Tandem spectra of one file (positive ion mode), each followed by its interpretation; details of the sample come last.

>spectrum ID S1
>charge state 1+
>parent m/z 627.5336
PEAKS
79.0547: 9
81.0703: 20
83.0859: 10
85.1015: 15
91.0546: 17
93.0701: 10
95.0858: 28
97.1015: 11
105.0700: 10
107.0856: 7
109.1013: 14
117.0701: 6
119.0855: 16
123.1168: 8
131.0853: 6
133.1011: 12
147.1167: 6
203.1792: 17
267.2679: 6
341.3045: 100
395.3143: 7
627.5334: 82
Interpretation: Composition C41H71O4+; not identified further. Class: Glycerolipids. tR 11.0 min. Collision energy 25.
Assigned peaks: 627.5334: C41H71O4+ (precursor); 341.3045: C21H41O3+; 267.2679: C18H35O+; 203.1792: C15H23+; 147.1167: C11H15+; 133.1011: C10H13+; 131.0853: C10H11+; 123.1168: C9H15+; 119.0855: C9H11+; 117.0701: C9H9+; 109.1013: C8H13+; 107.0856: C8H11+; 105.0700: C8H9+; 97.1015: C7H13+; 95.0858: C7H11+; 93.0701: C7H9+; 91.0546: C7H7+; 85.1015: C6H13+; 83.0859: C6H11+; 81.0703: C6H9+; 79.0547: C6H7+

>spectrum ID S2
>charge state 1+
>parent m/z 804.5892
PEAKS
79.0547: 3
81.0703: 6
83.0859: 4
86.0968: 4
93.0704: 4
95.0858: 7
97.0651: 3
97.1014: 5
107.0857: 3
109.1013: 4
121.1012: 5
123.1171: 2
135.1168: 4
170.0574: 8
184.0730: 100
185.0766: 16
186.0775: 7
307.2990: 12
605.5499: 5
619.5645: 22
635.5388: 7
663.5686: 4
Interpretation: Composition C45H84NNaO7P+; not identified further. Class: Glycerophospholipids. Another ion of the same compound would help confirm this. tR 11.0 min. Collision energy 25.
Assigned peaks: 307.2990: C21H39O+; 121.1012: C9H13+; 97.1014: C7H13+; 95.0858: C7H11+; 83.0859: C6H11+; 81.0703: C6H9+

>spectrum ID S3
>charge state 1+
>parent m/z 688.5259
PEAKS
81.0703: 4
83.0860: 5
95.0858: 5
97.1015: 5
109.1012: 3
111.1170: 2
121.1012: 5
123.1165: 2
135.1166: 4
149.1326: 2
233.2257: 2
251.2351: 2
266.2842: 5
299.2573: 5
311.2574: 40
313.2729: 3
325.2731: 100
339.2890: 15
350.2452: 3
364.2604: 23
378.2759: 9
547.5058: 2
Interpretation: Ion C38H75NO7P+, likely [M+H]+ of C38H74NO7P; structure open. Class: Glycerophospholipids. tR 11.0 min. Collision energy 25.
Assigned peaks: 378.2759: C19H41NO4P+; 364.2604: C18H39NO4P+; 339.2890: C21H39O3+; 325.2731: C20H37O3+; 311.2574: C19H35O3+; 266.2842: C18H36N+; 135.1166: C10H15+; 121.1012: C9H13+; 97.1015: C7H13+; 95.0858: C7H11+; 83.0860: C6H11+

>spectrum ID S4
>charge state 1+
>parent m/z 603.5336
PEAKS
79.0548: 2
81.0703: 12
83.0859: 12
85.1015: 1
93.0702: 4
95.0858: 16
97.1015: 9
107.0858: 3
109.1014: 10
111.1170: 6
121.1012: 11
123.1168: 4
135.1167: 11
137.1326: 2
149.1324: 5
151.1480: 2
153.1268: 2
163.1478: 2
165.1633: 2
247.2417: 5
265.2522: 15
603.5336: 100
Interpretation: Composition C39H71O4+; not identified further. Class: Glycerolipids. tR 11.0 min. Collision energy 25.
Assigned peaks: 603.5336: C39H71O4+ (precursor); 265.2522: C18H33O+; 247.2417: C18H31+; 165.1633: C12H21+; 163.1478: C12H19+; 153.1268: C10H17O+; 151.1480: C11H19+; 149.1324: C11H17+; 137.1326: C10H17+; 135.1167: C10H15+; 123.1168: C9H15+; 121.1012: C9H13+; 111.1170: C8H15+; 109.1014: C8H13+; 107.0858: C8H11+; 97.1015: C7H13+; 95.0858: C7H11+; 93.0702: C7H9+; 85.1015: C6H13+; 83.0859: C6H11+; 81.0703: C6H9+; 79.0548: C6H7+

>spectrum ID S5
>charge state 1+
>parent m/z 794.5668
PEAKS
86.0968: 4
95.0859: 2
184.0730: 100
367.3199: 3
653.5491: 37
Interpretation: Composition C45H81NO8P+; not identified further. Class: Glycerophospholipids. tR 11.0 min. Collision energy 25.
Assigned peaks: 184.0730: C5H15NO4P+

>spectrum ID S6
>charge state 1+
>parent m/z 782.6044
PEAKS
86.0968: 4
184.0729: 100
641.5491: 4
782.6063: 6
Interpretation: Composition C45H85NO7P+; not identified further. Class: Glycerophospholipids. tR 11.0 min. Collision energy 25.
Assigned peaks: 782.6063: C45H85NO7P+ (precursor); 184.0729: C5H15NO4P+

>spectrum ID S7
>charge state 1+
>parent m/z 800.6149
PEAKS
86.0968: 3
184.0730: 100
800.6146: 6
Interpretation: Ion C45H87NO8P+, likely [M+H]+ of C45H86NO8P; structure open. Class: Glycerophospholipids. tR 11.0 min. Collision energy 25.
Assigned peaks: 800.6146: C45H87NO8P+ (precursor); 184.0730: C5H15NO4P+

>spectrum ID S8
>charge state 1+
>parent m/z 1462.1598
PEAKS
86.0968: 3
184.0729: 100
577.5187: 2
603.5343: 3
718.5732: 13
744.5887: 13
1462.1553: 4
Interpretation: No confident match or formula. tR 11.0 min. Collision energy 25.

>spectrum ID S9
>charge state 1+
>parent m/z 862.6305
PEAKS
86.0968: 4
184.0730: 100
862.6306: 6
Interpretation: Ion C50H89NO8P+, likely [M+H]+ of C50H88NO8P; structure open. Class: Glycerophospholipids. tR 11.1 min. Collision energy 25.
Assigned peaks: 862.6306: C50H89NO8P+ (precursor); 184.0730: C5H15NO4P+

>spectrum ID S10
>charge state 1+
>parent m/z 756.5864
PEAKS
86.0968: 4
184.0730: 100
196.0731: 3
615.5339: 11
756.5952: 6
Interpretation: Composition C43H83NO7P+; not identified further. Class: Glycerophospholipids. tR 11.1 min. Collision energy 25.
Assigned peaks: 756.5952: C43H83NO7P+ (precursor); 615.5339: C40H71O4+ loss of C3H12NO3P; 184.0730: C5H15NO4P+; 86.0968: C5H12N+

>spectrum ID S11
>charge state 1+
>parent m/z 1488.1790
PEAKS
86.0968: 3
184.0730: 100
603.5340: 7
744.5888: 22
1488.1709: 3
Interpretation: No annotation. tR 11.1 min. Collision energy 25.

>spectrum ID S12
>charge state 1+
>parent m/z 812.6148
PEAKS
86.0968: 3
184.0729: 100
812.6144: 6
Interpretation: [M+H]+ of PC 38:3, C46H86NO8P. tR 11.1 min. Collision energy 25.
Assigned peaks: 812.6144: C46H87NO8P+ (precursor); 184.0729: C5H15NO4P+

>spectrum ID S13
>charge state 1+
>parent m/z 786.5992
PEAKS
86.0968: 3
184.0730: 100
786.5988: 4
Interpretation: Composition C44H85NO8P+; not identified further. Class: Glycerophospholipids. tR 11.1 min. Collision energy 25.
Assigned peaks: 786.5988: C44H85NO8P+ (precursor); 184.0730: C5H15NO4P+

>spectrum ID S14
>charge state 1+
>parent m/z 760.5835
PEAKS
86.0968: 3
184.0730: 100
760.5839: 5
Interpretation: Ion C42H83NO8P+, likely [M+H]+ of C42H82NO8P; structure open. Class: Glycerophospholipids. tR 11.1 min. Collision energy 25.
Assigned peaks: 760.5839: C42H83NO8P+ (precursor); 184.0730: C5H15NO4P+

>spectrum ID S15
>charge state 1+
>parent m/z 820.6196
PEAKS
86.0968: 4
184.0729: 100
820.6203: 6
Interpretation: Ion C48H87NO7P+, likely [M+H]+ of C48H86NO7P; structure open. Class: Glycerophospholipids. tR 11.1 min. Collision energy 25.
Assigned peaks: 820.6203: C48H87NO7P+ (precursor); 184.0729: C5H15NO4P+

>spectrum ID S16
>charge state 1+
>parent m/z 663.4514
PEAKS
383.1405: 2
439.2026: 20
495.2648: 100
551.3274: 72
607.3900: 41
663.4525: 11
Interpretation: [M+H]+, C42H63O4P, CC(C)(C)c1ccc(OP(=O)(Oc2ccc(C(C)(C)C)cc2C(C)(C)C)Oc2ccc(C(C)(C)C)cc2C(C)(C)C)c(C(C)(C)C)c1, Tris(2,4-di-tert-butylphenyl)phosphate [level 2] Regioisomers cannot be ruled out by MS2. Class: Organic acids and derivatives > Organic phosphoric acids and derivatives. tR 11.1 min. Collision energy 25.
Assigned peaks: 663.4525: C42H64O4P+ (precursor); 607.3900: C38H56O4P+ loss of C4H8; 551.3274: C34H48O4P+ loss of C8H16; 495.2648: C30H40O4P+ loss of C12H24; 439.2026: C26H32O4P+; 383.1405: C22H24O4P+

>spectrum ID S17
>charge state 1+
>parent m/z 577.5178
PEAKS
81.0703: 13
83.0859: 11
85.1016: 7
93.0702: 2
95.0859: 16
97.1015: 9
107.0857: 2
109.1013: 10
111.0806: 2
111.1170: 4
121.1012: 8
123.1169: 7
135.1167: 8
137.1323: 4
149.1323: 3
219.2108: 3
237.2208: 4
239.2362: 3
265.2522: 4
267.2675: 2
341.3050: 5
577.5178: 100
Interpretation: Composition C37H69O4+; not identified further. Class: Glycerolipids. tR 11.1 min. Collision energy 25.
Assigned peaks: 577.5178: C37H69O4+ (precursor); 341.3050: C21H41O3+; 265.2522: C18H33O+; 237.2208: C16H29O+; 219.2108: C16H27+; 149.1323: C11H17+; 137.1323: C10H17+; 135.1167: C10H15+; 123.1169: C9H15+; 121.1012: C9H13+; 111.1170: C8H15+; 111.0806: C7H11O+; 109.1013: C8H13+; 107.0857: C8H11+; 97.1015: C7H13+; 95.0859: C7H11+; 93.0702: C7H9+; 85.1016: C6H13+; 83.0859: C6H11+; 81.0703: C6H9+

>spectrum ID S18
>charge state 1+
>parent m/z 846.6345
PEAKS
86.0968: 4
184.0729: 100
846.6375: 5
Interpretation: Ion C50H89NO7P+, likely [M+H]+ of C50H88NO7P; structure open. Class: Glycerophospholipids. tR 11.1 min. Collision energy 25.
Assigned peaks: 846.6375: C50H89NO7P+ (precursor); 184.0729: C5H15NO4P+

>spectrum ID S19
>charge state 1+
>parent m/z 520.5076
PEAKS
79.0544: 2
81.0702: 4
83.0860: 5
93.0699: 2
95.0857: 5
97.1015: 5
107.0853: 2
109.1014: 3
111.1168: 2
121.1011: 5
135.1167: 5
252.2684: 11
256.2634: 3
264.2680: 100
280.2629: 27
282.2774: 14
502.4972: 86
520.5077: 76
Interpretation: Composition C34H66NO2+; not identified further. Class: Sphingolipids. tR 11.1 min. Collision energy 25.
Assigned peaks: 520.5077: C34H66NO2+ (precursor); 502.4972: C34H64NO+ loss of H2O; 280.2629: C18H34NO+; 264.2680: C18H34N+; 252.2684: C17H34N+; 135.1167: C10H15+; 121.1011: C9H13+; 97.1015: C7H13+; 95.0857: C7H11+; 83.0860: C6H11+; 81.0702: C6H9+

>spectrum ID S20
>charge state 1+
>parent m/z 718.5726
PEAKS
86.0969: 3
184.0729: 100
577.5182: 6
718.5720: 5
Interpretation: Level 3: PC O-32:1 | C40H80NO7P | [M+H]+. tR 11.1 min. Collision energy 25.
Assigned peaks: 718.5720: C40H81NO7P+ (precursor); 577.5182: C37H69O4+ loss of C3H12NO3P; 184.0729: C5H15NO4P+

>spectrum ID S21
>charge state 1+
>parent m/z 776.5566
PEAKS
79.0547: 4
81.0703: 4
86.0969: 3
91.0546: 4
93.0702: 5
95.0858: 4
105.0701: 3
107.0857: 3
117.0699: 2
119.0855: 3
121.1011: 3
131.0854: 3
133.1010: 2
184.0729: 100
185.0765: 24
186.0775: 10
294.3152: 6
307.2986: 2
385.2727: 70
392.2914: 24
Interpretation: Composition C45H79NO7P+; not identified further. Class: Glycerophospholipids. tR 11.1 min. Collision energy 25.
Assigned peaks: 392.2914: C24H40O4+•; 385.2727: C18H42O6P+; 294.3152: C20H40N+; 184.0729: C5H15NO4P+; 93.0702: C7H9+; 81.0703: C6H9+

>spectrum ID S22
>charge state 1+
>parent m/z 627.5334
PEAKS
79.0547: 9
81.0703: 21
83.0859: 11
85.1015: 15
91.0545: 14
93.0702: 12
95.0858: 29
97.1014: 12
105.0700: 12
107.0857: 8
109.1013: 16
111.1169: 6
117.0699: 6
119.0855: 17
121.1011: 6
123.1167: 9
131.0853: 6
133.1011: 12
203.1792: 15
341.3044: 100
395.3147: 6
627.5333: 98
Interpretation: Composition C41H71O4+; not identified further. Class: Glycerolipids. tR 11.1 min. Collision energy 25.
Assigned peaks: 627.5333: C41H71O4+ (precursor); 395.3147: C24H43O4+; 341.3044: C21H41O3+; 203.1792: C15H23+; 133.1011: C10H13+; 131.0853: C10H11+; 123.1167: C9H15+; 121.1011: C9H13+; 119.0855: C9H11+; 117.0699: C9H9+; 111.1169: C8H15+; 109.1013: C8H13+; 107.0857: C8H11+; 105.0700: C8H9+; 97.1014: C7H13+; 95.0858: C7H11+; 93.0702: C7H9+; 91.0545: C7H7+; 85.1015: C6H13+; 83.0859: C6H11+; 81.0703: C6H9+; 79.0547: C6H7+

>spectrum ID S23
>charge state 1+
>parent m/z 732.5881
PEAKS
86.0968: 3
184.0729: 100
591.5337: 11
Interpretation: Ion C41H83NO7P+, likely [M+H]+ of C41H82NO7P; structure open. Class: Glycerophospholipids. tR 11.1 min. Collision energy 25.
Assigned peaks: 591.5337: C38H71O4+ loss of C3H12NO3P; 184.0729: C5H15NO4P+

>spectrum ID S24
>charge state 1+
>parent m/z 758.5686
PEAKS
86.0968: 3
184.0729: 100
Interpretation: [M+H]+ of PC 34:2, C42H80NO8P. tR 11.1 min. Collision energy 25.
Assigned peaks: 184.0729: C5H15NO4P+

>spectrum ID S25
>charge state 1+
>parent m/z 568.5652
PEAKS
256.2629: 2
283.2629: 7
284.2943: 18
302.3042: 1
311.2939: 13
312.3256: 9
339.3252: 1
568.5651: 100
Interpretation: Composition C36H74NO3+; not identified further. Class: Fatty Acyls. tR 11.1 min. Collision energy 25.
Assigned peaks: 568.5651: C36H74NO3+ (precursor); 339.3252: C22H43O2+; 312.3256: C20H42NO+; 311.2939: C20H39O2+; 284.2943: C18H38NO+; 283.2629: C18H35O2+; 256.2629: C16H34NO+

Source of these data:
Organism or sample type: Homo sapiens
Acquired on: ABI Sciex 6600 TripleTOF
Material: Cultured cells
Strain: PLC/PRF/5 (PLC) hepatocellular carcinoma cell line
Genotype: circLARP2 knockout
Sample: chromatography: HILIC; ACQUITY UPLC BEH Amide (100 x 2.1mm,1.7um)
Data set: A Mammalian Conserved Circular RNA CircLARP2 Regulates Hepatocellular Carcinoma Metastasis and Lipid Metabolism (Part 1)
